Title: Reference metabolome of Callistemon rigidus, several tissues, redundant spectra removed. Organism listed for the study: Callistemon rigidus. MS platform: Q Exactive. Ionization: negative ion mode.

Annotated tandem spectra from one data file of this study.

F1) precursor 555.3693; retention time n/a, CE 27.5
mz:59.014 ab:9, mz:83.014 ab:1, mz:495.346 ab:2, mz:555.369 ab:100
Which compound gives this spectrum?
Ion formula C34H51O6-; adduct and structure open.

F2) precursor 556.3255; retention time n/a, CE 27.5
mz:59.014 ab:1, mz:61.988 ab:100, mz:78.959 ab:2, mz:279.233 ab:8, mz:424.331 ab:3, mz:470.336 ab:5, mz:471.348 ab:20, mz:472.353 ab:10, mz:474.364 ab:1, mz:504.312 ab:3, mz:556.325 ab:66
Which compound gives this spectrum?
Not annotated.

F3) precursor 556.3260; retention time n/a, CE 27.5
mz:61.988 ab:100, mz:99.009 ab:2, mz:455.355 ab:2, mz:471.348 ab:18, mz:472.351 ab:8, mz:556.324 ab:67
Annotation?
No confident match or formula.

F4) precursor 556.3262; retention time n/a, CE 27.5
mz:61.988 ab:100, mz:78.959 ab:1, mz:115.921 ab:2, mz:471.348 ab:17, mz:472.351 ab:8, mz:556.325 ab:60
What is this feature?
Not annotated.

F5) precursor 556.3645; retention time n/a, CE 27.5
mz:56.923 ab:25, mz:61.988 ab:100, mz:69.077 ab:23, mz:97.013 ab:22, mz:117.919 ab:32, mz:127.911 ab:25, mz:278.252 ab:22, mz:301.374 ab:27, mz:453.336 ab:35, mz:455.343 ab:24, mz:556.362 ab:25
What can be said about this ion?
No annotation.

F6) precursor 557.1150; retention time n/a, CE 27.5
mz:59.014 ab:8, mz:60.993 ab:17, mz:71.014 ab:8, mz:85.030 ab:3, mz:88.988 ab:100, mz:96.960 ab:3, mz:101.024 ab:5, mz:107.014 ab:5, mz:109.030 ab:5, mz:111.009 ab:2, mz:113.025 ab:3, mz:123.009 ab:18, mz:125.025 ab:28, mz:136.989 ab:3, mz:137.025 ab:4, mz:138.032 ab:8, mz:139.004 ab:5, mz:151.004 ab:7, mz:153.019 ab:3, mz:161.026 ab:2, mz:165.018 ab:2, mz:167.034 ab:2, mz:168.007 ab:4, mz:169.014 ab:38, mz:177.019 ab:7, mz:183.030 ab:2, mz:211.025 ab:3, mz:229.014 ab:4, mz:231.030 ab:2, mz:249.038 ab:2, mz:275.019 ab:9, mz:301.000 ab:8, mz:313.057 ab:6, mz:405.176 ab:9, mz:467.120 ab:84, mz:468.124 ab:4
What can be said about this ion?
Ion formula C23H25O16-; adduct and structure open.

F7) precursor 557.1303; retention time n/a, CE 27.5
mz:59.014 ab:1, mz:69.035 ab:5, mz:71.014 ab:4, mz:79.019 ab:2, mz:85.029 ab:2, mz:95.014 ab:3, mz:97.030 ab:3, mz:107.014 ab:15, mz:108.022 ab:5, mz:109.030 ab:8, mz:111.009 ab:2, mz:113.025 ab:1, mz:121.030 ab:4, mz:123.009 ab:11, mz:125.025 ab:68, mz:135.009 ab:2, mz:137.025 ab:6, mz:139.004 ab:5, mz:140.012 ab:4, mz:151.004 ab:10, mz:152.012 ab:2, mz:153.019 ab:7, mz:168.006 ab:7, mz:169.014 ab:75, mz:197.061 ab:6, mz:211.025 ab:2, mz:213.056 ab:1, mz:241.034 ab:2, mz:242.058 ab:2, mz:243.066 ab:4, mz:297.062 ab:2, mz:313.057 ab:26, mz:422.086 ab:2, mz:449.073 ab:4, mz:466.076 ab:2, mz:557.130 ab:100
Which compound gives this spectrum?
Level 3: related to the [M-H]- ion of Resveratrol 4'-(6-galloylglucoside), O=C(OCC1OC(Oc2ccc(C=Cc3cc(O)cc(O)c3)cc2)C(O)C(O)C1O)c1cc(O)c(O)c(O)c1, with +O (+15.9949 Da). That gives C27H26O13 ([M-H]-). The scaffold is a hypothesis.

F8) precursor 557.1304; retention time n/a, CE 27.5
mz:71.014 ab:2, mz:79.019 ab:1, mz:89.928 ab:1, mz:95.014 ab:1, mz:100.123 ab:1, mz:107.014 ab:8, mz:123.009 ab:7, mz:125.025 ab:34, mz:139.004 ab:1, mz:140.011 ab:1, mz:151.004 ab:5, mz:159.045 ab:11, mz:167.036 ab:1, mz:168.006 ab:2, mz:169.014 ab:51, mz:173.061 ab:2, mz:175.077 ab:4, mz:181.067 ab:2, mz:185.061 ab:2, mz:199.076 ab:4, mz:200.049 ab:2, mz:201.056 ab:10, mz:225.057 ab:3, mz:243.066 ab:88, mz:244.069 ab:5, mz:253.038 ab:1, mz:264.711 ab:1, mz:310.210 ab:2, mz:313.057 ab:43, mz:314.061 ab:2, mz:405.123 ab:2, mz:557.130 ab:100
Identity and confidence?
Ion formula C27H25O13-; adduct and structure open.

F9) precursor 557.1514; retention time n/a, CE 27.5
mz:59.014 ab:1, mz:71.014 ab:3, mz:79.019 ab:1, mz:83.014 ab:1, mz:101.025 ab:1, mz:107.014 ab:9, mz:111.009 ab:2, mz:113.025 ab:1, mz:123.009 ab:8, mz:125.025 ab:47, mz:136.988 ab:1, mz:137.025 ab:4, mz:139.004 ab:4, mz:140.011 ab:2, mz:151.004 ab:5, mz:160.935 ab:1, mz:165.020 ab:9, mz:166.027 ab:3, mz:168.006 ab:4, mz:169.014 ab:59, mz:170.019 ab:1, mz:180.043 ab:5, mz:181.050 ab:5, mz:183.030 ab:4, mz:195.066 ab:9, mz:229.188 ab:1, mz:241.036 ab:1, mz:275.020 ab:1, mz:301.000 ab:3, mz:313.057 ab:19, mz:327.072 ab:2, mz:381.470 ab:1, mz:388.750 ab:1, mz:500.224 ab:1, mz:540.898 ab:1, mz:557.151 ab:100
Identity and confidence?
C24H29O15-; most likely C24H30O15 as [M-H]-. No structure assigned.

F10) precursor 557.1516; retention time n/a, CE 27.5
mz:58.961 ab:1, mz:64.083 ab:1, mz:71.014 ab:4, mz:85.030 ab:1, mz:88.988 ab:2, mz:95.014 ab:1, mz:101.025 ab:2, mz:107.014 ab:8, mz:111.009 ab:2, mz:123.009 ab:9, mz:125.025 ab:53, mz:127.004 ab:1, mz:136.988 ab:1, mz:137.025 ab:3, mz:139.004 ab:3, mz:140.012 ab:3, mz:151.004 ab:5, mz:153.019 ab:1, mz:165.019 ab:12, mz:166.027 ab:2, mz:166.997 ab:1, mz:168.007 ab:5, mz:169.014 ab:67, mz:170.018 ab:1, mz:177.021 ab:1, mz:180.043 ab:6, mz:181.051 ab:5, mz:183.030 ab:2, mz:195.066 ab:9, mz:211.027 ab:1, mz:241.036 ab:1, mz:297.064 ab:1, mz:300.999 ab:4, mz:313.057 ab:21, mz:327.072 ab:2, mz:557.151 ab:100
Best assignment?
C24H29O15-; most likely C24H30O15 as [M-H]-. No structure assigned.

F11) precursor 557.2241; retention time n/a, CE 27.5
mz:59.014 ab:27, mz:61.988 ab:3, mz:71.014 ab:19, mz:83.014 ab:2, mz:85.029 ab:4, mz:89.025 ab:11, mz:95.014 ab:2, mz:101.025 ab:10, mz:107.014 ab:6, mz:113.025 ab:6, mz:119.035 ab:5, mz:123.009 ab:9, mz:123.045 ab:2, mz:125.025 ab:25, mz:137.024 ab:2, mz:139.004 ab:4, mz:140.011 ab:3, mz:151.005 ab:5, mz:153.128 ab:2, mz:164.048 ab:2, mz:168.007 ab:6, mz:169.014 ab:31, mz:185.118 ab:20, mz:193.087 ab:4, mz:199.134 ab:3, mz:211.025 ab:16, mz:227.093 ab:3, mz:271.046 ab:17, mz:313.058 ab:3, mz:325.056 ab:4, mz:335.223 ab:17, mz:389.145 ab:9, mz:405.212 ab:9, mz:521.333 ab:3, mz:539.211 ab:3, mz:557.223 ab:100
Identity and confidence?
Ion formula C26H37O13-; adduct and structure open.

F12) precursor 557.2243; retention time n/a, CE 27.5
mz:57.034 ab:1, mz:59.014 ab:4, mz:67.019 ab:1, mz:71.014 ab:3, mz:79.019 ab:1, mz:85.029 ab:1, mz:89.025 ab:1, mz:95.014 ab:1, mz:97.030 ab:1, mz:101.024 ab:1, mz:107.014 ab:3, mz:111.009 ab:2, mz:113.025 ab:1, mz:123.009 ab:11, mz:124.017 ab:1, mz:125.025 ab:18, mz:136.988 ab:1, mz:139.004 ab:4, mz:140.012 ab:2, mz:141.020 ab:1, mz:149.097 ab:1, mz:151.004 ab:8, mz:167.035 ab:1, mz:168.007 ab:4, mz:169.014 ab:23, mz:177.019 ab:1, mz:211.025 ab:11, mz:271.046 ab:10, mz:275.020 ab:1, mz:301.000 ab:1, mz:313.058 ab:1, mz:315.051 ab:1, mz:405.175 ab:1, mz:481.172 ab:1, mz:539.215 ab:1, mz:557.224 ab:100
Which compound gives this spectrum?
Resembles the [M-H]- spectrum of a known compound (CC1=CC(=O)CC(C)(C)C1CCC(C)OC1OC(COC(=O)c2cc(O)c(O)c(O)c2)C(O)C(O)C1O, m/z 523.2185); the precursor differs by +H2O2. Likely C26H38O13, observed as [M-H]-. The formula is firmer than the structure.

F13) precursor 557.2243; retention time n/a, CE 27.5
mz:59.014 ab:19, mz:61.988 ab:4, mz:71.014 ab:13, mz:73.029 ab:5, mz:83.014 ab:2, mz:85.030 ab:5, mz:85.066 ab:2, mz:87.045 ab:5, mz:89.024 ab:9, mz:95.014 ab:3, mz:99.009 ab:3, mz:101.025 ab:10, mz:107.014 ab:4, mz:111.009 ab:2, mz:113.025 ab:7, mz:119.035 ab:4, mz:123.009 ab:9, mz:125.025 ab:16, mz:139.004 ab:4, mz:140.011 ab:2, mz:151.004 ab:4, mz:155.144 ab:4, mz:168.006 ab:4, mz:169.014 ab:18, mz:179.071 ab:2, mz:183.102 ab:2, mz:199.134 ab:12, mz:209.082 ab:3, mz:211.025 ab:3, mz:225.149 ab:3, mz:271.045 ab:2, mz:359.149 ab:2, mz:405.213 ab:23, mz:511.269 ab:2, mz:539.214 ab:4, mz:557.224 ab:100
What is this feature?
Ion formula C26H37O13-; adduct and structure open.

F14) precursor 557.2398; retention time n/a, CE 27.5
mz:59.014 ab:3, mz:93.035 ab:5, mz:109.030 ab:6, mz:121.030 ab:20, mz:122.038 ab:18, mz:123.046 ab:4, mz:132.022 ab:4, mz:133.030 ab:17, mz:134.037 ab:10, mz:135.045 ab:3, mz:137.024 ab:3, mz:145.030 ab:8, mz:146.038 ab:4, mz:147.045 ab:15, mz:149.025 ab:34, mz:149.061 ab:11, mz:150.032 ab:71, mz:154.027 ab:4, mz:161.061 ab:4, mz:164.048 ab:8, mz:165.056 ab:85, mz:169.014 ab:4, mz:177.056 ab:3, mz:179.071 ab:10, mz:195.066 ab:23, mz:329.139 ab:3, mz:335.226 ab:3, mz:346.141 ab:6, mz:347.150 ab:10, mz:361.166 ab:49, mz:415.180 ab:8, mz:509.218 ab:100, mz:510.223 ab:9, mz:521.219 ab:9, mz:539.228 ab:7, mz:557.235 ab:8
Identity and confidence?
Ion formula C30H37O10-; adduct and structure open.

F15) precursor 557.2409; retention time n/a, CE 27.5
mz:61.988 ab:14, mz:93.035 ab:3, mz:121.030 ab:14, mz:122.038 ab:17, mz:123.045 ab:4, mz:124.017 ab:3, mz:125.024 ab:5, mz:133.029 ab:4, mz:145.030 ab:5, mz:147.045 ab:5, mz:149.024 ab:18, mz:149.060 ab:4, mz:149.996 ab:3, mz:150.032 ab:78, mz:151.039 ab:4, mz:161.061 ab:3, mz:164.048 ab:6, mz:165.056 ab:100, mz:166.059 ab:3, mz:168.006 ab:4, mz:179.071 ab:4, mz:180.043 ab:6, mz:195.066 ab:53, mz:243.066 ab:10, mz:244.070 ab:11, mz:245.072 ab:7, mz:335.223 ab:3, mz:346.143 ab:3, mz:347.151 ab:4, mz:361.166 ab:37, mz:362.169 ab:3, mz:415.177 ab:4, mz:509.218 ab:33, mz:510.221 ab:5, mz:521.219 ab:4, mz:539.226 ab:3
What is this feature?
Ion formula C30H37O10-; adduct and structure open.

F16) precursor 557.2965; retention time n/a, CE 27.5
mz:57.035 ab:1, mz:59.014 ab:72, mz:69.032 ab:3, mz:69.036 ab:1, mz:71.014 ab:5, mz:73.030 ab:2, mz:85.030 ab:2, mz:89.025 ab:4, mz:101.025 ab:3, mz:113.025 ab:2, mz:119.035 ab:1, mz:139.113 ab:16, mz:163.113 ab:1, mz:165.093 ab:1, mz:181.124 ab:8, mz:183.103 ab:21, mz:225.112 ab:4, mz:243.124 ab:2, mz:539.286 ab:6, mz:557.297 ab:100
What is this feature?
Tentative composition C28H45O11-.

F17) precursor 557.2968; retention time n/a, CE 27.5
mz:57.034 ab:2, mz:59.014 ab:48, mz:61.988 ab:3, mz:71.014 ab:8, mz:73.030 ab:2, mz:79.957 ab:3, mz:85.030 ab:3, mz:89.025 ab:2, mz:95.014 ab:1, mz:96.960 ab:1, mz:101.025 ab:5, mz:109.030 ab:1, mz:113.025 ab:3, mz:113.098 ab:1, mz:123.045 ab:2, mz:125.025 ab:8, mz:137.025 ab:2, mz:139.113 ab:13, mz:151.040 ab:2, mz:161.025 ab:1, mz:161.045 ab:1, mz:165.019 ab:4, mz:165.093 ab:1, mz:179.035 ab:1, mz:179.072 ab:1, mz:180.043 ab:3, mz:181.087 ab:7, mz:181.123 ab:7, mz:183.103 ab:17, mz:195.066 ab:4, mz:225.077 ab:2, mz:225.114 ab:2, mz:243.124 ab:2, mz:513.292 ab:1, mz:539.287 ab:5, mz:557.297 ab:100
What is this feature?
Formula only (level 4): ion C28H45O11-; adduct uncertain.

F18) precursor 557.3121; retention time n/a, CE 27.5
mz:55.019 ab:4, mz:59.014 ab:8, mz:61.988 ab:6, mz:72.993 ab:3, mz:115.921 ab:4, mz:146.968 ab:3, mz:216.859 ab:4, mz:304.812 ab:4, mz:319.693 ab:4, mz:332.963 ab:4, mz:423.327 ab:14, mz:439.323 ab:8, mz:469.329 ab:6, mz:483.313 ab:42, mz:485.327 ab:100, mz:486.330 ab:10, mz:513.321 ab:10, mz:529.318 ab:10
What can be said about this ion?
Ion formula C32H45O8-; adduct and structure open.
